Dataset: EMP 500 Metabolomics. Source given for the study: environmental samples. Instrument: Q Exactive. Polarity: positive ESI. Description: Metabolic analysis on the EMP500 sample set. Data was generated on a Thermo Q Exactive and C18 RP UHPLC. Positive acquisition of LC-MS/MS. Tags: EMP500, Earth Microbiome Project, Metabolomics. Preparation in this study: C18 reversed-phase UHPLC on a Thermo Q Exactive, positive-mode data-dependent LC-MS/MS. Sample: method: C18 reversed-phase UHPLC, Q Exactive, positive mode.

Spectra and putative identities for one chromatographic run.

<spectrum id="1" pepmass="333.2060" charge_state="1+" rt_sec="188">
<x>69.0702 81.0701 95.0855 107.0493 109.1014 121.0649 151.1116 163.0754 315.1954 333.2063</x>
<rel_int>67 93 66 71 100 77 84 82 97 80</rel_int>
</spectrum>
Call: Ion formula C20H29O4+; adduct and structure open.
Peak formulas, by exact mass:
  69.0702 = C5H9+
  81.0701 = C6H9+
  95.0855 = C7H11+
  107.0493 = C7H7O+
  109.1014 = C8H13+
  121.0649 = C8H9O+
  151.1116 = C10H15O+
  163.0754 = C10H11O2+
  315.1954 = C20H27O3+ (H2O lost)
  333.2063 = C20H29O4+ precursor

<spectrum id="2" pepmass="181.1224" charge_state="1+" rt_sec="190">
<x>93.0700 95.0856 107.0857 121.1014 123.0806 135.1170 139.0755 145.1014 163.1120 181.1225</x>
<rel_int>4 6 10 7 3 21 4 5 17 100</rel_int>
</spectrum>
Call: [M+H]+, C11H16O2, CC1(C)CCCC2(C)OC(=O)C=C12, Dihydroactinidiolide [level 2]. Belongs to Organoheterocyclic compounds / Benzofurans.
Peak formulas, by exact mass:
  93.0700 = C7H9+ (C4H8O2 lost)
  95.0856 = C7H11+ (C4H6O2 lost)
  107.0857 = C8H11+ (C3H6O2 lost)
  121.1014 = C9H13+ (C2H4O2 lost)
  123.0806 = C8H11O+ (C3H6O lost)
  135.1170 = C10H15+ (CH2O2 lost)
  139.0755 = C8H11O2+ (C3H6 lost)
  145.1014 = C11H13+ (2 H2O lost)
  163.1120 = C11H15O+ (H2O lost)
  181.1225 = C11H17O2+ precursor

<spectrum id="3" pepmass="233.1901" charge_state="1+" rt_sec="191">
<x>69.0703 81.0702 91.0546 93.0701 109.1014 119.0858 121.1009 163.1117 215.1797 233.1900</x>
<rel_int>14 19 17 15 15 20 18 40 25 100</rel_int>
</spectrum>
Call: Ion formula C16H25O+; adduct and structure open.
Peak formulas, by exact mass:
  69.0703 = C5H9+
  81.0702 = C6H9+
  91.0546 = C7H7+
  93.0701 = C7H9+
  109.1014 = C8H13+
  119.0858 = C9H11+
  121.1009 = C9H13+
  163.1117 = C11H15O+ (C5H10 lost)
  215.1797 = C16H23+ (H2O lost)
  233.1900 = C16H25O+ precursor

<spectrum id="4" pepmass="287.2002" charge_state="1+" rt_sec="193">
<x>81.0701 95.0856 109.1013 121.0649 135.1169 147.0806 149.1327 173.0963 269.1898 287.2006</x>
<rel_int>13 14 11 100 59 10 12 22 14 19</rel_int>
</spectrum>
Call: Likely formula C19H26O2 ([M+H]+, ion C19H27O2+).
Ranked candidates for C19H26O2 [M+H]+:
  Boldenone, CC12C=CC(=O)C=C1CCC1C2CCC2(C)C(O)CCC12 0.12
  CC12CCCC1C1CCC3=CC(=O)C=CC3(CO)C1CC2 0.06
  CC12CCC3C(CCC4=CC(=O)C=CC43C)C1CC(O)C2 0.04
  CC12C=CC(=O)C=C1CCC1C3CCCC3(CO)CCC12 0.04
  other 0.74
Peak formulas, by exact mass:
  81.0701 = C6H9+
  95.0856 = C7H11+
  109.1013 = C8H13+
  121.0649 = C8H9O+
  135.1169 = C10H15+
  147.0806 = C10H11O+
  149.1327 = C11H17+
  173.0963 = C12H13O+
  269.1898 = C19H25O+ (H2O lost)
  287.2006 = C19H27O2+ precursor

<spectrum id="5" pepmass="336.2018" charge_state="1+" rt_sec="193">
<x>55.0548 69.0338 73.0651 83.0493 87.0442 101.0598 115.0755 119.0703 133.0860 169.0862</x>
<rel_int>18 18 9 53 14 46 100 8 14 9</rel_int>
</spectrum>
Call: Likely formula C15H26O7 ([M+NH4]+, ion C15H30NO7+).
Peak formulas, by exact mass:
  55.0548 = C4H7+
  69.0338 = C4H5O+
  73.0651 = C4H9O+
  83.0493 = C5H7O+
  87.0442 = C4H7O2+
  101.0598 = C5H9O2+
  115.0755 = C6H11O2+
  119.0703 = C5H11O3+
  133.0860 = C6H13O3+
  169.0862 = C9H13O3+

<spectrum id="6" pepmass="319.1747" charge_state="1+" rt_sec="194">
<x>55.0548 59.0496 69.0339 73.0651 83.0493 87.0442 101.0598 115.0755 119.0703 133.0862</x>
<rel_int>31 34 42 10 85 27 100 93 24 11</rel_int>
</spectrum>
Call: Likely formula C15H26O7 ([M+H]+, ion C15H27O7+).
Peak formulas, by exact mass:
  55.0548 = C4H7+
  59.0496 = C3H7O+
  69.0339 = C4H5O+
  73.0651 = C4H9O+
  83.0493 = C5H7O+
  87.0442 = C4H7O2+
  101.0598 = C5H9O2+
  115.0755 = C6H11O2+
  119.0703 = C5H11O3+
  133.0862 = C6H13O3+

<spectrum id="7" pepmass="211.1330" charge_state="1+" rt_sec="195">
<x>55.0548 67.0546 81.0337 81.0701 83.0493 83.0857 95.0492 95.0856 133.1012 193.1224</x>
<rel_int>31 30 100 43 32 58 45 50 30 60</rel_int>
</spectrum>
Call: Ion formula C12H19O3+; adduct and structure open.
Peak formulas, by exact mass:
  55.0548 = C4H7+
  67.0546 = C5H7+
  81.0337 = C5H5O+
  81.0701 = C6H9+
  83.0493 = C5H7O+
  83.0857 = C6H11+
  95.0492 = C6H7O+
  95.0856 = C7H11+
  133.1012 = C10H13+ (C2H6O3 lost)
  193.1224 = C12H17O2+ (H2O lost)

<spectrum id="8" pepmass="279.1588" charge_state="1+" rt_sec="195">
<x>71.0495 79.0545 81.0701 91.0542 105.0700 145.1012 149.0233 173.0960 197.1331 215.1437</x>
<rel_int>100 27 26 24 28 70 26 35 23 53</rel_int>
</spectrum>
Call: Likely formula C16H22O4 ([M+H]+, ion C16H23O4+).
Peak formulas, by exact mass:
  71.0495 = C4H7O+
  79.0545 = C6H7+
  81.0701 = C6H9+
  91.0542 = C7H7+
  105.0700 = C8H9+
  145.1012 = C11H13+
  149.0233 = C8H5O3+
  173.0960 = C12H13O+
  197.1331 = C15H17+ (CH6O4 lost)
  215.1437 = C15H19O+ (CH2O2 + H2O lost)

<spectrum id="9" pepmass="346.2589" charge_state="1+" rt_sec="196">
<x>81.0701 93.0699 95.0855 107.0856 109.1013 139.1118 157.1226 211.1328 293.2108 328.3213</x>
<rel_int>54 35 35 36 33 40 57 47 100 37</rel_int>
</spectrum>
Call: Likely formula C18H32O5 ([M+NH4]+, ion C18H36NO5+).
Peak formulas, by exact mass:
  81.0701 = C6H9+
  93.0699 = C7H9+
  95.0855 = C7H11+
  107.0856 = C8H11+
  109.1013 = C8H13+
  139.1118 = C9H15O+
  157.1226 = C9H17O2+
  293.2108 = C18H29O3+ (2 H2O + NH3 lost)

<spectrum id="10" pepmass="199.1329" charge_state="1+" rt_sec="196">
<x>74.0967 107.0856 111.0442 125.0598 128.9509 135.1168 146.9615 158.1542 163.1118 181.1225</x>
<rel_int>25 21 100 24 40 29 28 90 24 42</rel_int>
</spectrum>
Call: Likely formula C11H18O3 ([M+H]+, ion C11H19O3+).
Peak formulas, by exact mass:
  107.0856 = C8H11+ (C3H8O3 lost)
  111.0442 = C6H7O2+ (C5H12O lost)
  125.0598 = C7H9O2+ (C4H10O lost)
  135.1168 = C10H15+ (CH2O2 + H2O lost)
  163.1118 = C11H15O+ (2 H2O lost)
  181.1225 = C11H17O2+ (H2O lost)

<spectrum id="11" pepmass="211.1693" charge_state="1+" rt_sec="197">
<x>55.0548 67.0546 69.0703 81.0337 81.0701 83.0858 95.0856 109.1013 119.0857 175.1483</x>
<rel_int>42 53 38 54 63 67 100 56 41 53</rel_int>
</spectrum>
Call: Ion formula C13H23O2+; adduct and structure open.
Peak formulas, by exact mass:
  55.0548 = C4H7+
  67.0546 = C5H7+
  69.0703 = C5H9+
  81.0337 = C5H5O+
  81.0701 = C6H9+
  83.0858 = C6H11+
  95.0856 = C7H11+
  109.1013 = C8H13+
  175.1483 = C13H19+ (2 H2O lost)

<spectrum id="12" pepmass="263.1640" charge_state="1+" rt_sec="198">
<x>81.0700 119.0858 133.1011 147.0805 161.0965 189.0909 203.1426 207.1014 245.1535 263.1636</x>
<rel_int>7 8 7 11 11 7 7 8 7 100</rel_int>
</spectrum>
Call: Ion formula C16H23O3+; adduct and structure open.
Peak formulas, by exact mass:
  81.0700 = C6H9+
  119.0858 = C9H11+
  133.1011 = C10H13+
  147.0805 = C10H11O+
  161.0965 = C11H13O+
  189.0909 = C12H13O2+ (C4H10O lost)
  203.1426 = C14H19O+ (C2H4O2 lost)
  207.1014 = C12H15O3+ (C4H8 lost)
  245.1535 = C16H21O2+ (H2O lost)
  263.1636 = C16H23O3+ precursor
